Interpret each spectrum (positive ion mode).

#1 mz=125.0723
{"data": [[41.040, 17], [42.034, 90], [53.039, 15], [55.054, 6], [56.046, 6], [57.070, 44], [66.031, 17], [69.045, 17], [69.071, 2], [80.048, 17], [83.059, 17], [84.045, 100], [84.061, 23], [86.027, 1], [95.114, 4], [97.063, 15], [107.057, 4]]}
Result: Composition C6H9N2O+; not identified further. (p = 0.91).
Peak assignments: 84.045 C4H6NO+ (C2H3N lost); 69.045 C3H5N2+ (C3H4O lost); 57.070 C4H9+ (C2N2O lost); 55.054 C4H7+ (C2H2N2O lost); 53.039 C4H5+ (C2H4N2O lost); 42.034 C2H4N+ (C4H5NO lost)

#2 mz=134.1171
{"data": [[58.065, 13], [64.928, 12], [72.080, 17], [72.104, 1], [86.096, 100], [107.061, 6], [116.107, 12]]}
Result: Likely formula C6H15NO2 ([M+H]+, ion C6H16NO2+). (p = 0.90).
Peak assignments: 116.107 C6H14NO+ (H2O lost); 86.096 C5H12N+ (CH4O2 lost); 72.080 C4H10N+ (C2H6O2 lost); 58.065 C3H8N+ (C3H8O2 lost)

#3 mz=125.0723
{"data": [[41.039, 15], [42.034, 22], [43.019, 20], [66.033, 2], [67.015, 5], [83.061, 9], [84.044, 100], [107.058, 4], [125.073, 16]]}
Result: Composition C6H9N2O+; not identified further. (p = 0.91).
Peak assignments: 84.044 C4H6NO+ (C2H3N lost); 83.061 C4H7N2+ (C2H2O lost); 43.019 C2H3O+ (C4H6N2 lost); 42.034 C2H4N+ (C4H5NO lost); 41.039 C3H5+ (C3H4N2O lost)

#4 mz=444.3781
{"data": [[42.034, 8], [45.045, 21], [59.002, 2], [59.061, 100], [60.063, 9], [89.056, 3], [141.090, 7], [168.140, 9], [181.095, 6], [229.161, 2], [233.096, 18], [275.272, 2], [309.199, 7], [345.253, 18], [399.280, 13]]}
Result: No annotation.

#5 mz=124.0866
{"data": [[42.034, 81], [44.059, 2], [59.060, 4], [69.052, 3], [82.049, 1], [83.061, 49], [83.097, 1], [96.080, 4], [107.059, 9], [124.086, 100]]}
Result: Composition C6H10N3+; not identified further. Possibly formed in the source. (p = 1.00).
Peak assignments: 124.086 C6H10N3+ (precursor); 83.061 C4H7N2+ (C2H3N lost); 59.060 C2H7N2+ (C4H3N lost); 42.034 C2H4N+ (C4H6N2 lost)

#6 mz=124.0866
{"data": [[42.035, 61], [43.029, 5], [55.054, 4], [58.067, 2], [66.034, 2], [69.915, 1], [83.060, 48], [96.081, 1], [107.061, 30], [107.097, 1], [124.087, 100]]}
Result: Composition C6H10N3+; not identified further. Possibly formed in the source. (p = 1.00).
Peak assignments: 124.087 C6H10N3+ (precursor); 107.061 C6H7N2+ (NH3 lost); 83.060 C4H7N2+ (C2H3N lost); 55.054 C4H7+ (C2H3N3 lost); 42.035 C2H4N+ (C4H6N2 lost)

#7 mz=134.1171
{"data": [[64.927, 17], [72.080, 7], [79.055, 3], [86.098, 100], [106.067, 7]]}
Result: No confident match or formula.

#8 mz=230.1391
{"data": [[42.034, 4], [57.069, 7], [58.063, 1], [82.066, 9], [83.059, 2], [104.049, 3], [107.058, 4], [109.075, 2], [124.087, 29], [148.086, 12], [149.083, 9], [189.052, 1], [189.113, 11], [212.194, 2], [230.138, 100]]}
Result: Composition C12H16N5+; not identified further. Class: Diazines. (p = 0.94).
Peak assignments: 230.138 C12H16N5+ (precursor); 189.113 C10H13N4+ (C2H3N lost); 148.086 C8H10N3+ (C4H6N2 lost); 124.087 C6H10N3+; 109.075 C6H9N2+; 104.049 C7H6N+; 82.066 C5H8N+; 57.069 C4H9+; 42.034 C2H4N+

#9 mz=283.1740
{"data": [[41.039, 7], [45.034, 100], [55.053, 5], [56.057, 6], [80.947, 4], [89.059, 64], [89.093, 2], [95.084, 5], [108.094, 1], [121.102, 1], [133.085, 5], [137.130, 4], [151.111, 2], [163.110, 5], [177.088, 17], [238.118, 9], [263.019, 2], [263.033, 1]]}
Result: C12H26O7, seen as [M+H]+; assigned to Hexaethylene glycol, OCCOCCOCCOCCOCCOCCO. Class: Organooxygen compounds. (p = 0.94).
Chance of each structure for C12H26O7 [M+H]+: 94% Hexaethylene glycol, OCCOCCOCCOCCOCCOCCO; 6% something else
Peak assignments: 133.085 C6H13O3+ (*CCOCCOCCO); 89.059 C4H9O2+ (*CCOCCO); 55.053 C4H7+; 45.034 C2H5O+; 41.039 C3H5+

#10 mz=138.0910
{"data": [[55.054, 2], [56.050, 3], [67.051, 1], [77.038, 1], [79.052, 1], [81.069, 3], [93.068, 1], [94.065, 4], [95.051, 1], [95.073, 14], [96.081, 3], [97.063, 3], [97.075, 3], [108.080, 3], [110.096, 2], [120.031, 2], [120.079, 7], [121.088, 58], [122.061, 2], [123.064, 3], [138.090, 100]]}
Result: Likely formula C8H11NO ([M+H]+, ion C8H12NO+). (p = 0.73).
Chance of each structure: 25% 2,4,6-Trimethylpyridine 1-oxide, Cc1cc(C)[n+]([O-])c(C)c1 as [M+H]+; 13% 1-hydroxy-2,4,5-trimethylpyridin-1-ium, Cc1cc(C)[n+](O)cc1C as [M]+; 9% 1-hydroxy-2,3,6-trimethylpyridin-1-ium, Cc1ccc(C)[n+](O)c1C as [M]+; 7% 1-hydroxy-2,3,4-trimethylpyridin-1-ium, Cc1cc[n+](O)c(C)c1C as [M]+; 4% 2,3,5-trimethyl-1-oxidopyridin-1-ium, Cc1cc(C)c(C)[n+]([O-])c1 as [M+H]+; 42% something else
Peak assignments: 138.090 C8H12NO+ (precursor); 121.088 C8H11N+•; 108.080 C7H10N+ (CH2O lost); 96.081 C6H10N+ (C2H2O lost); 94.065 C6H8N+ (C2H4O lost); 81.069 C6H9+ (C2H3NO lost); 56.050 C3H6N+ (C5H6O lost)

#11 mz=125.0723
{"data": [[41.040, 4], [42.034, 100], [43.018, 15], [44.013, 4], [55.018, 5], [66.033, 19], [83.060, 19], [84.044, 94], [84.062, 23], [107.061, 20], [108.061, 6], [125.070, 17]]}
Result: Composition C6H9N2O+; not identified further. (p = 0.91).
Peak assignments: 125.070 C6H9N2O+ (precursor); 107.061 C6H7N2+ (H2O lost); 84.044 C4H6NO+ (C2H3N lost); 83.060 C4H7N2+ (C2H2O lost); 66.033 C4H4N+ (C2H5NO lost); 55.018 C3H3O+ (C3H6N2 lost); 43.018 C2H3O+ (C4H6N2 lost); 42.034 C2H4N+ (C4H5NO lost)

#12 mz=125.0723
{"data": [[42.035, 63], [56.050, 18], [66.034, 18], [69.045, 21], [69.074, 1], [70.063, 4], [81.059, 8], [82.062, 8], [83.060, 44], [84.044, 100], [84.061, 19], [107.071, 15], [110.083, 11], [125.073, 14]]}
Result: Composition C6H9N2O+; not identified further. (p = 0.91).
Peak assignments: 84.044 C4H6NO+ (C2H3N lost); 83.060 C4H7N2+ (C2H2O lost); 69.045 C3H5N2+ (C3H4O lost); 66.034 C4H4N+ (C2H5NO lost); 42.035 C2H4N+ (C4H5NO lost)

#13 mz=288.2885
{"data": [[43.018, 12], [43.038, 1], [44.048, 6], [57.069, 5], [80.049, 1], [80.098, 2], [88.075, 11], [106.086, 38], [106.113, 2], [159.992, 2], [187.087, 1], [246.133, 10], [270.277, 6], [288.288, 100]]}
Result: Likely formula C17H37NO2 ([M+H]+, ion C17H38NO2+). (p = 0.85).
Chance of each structure for C17H34O2 [M+NH4]+: 8% Methyl hexadecanoate, CCCCCCCCCCCCCCCC(=O)OC; 5% FA 17:0, CCCCCCCCCCCCCCCCC(=O)O; 87% something else
Peak assignments: 288.288 C17H38NO2+ (precursor); 270.277 C17H36NO+ (H2O lost); 106.086 C4H12NO2+; 88.075 C4H10NO+; 57.069 C4H9+; 43.018 C2H3O+

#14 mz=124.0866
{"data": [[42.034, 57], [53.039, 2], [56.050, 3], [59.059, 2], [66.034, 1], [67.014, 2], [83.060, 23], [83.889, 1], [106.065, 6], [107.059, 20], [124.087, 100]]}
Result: Composition C6H10N3+; not identified further. (p = 1.00).
Peak assignments: 124.087 C6H10N3+ (precursor); 107.059 C6H7N2+ (NH3 lost); 83.060 C4H7N2+ (C2H3N lost); 56.050 C3H6N+ (C3H4N2 lost); 53.039 C4H5+ (C2H5N3 lost); 42.034 C2H4N+ (C4H6N2 lost)

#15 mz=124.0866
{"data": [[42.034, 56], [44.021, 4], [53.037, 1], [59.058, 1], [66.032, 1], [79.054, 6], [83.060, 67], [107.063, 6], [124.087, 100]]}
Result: Composition C6H10N3+; not identified further. (p = 1.00).
Peak assignments: 124.087 C6H10N3+ (precursor); 83.060 C4H7N2+ (C2H3N lost); 42.034 C2H4N+ (C4H6N2 lost)

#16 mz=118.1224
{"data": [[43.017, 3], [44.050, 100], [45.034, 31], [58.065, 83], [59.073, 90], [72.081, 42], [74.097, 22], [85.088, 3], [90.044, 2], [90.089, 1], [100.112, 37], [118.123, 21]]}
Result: Level 3: C6H15NO | [M+H]+ | N,N-Diethylethanolamine or isomer | CCN(CC)CCO. Class: Organonitrogen compounds. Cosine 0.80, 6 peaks.
Peak assignments: 118.123 C6H16NO+ (precursor); 100.112 C6H14N+ (H2O lost); 74.097 C4H12N+ (C2H4O lost); 72.081 C4H10N+ (C2H6O lost); 58.065 C3H8N+ (C3H8O lost); 45.034 C2H5O+ (C4H11N lost); 44.050 C2H6N+ (C4H10O lost)

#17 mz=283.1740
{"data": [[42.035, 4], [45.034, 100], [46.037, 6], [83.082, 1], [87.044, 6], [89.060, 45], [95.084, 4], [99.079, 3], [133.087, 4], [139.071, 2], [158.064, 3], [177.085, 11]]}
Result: C12H26O7, seen as [M+H]+; assigned to Hexaethylene glycol, OCCOCCOCCOCCOCCOCCO. Class: Organooxygen compounds. (p = 0.95).
Chance of each structure for C12H26O7 [M+H]+: 95% Hexaethylene glycol, OCCOCCOCCOCCOCCOCCO; 5% something else
Peak assignments: 133.087 C6H13O3+ (*CCOCCOCCO); 89.060 C4H9O2+ (*CCOCCO); 87.044 C4H7O2+; 45.034 C2H5O+

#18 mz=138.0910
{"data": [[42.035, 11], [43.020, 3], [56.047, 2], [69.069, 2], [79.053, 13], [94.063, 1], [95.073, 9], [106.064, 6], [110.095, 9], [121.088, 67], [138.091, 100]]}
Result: Composition C8H12NO+; not identified further. (p = 1.00).
Chance of each structure for C8H12NO [M]+: 19% 1-hydroxy-3,4,5-trimethylpyridin-1-ium, Cc1c[n+](O)cc(C)c1C; 17% 1-hydroxy-2,3,6-trimethylpyridin-1-ium, Cc1ccc(C)[n+](O)c1C; 13% 1-hydroxy-2,3,4-trimethylpyridin-1-ium, Cc1cc[n+](O)c(C)c1C; 11% 1-hydroxy-2,4,6-trimethylpyridin-1-ium, Cc1cc(C)[n+](O)c(C)c1; 4% 1-hydroxy-2,4,5-trimethylpyridin-1-ium, Cc1cc(C)[n+](O)cc1C; 36% something else
Peak assignments: 138.091 C8H12NO+ (precursor); 121.088 C8H11N+•; 79.053 C6H7+ (C2H5NO lost); 42.035 C2H4N+ (C6H8O lost)

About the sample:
Sample origin: Homo sapiens
Mass spectrometer: 6545 Q-TOF LC/MS
Study: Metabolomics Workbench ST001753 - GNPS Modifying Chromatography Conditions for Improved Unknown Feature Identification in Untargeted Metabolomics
Keywords: GNPS
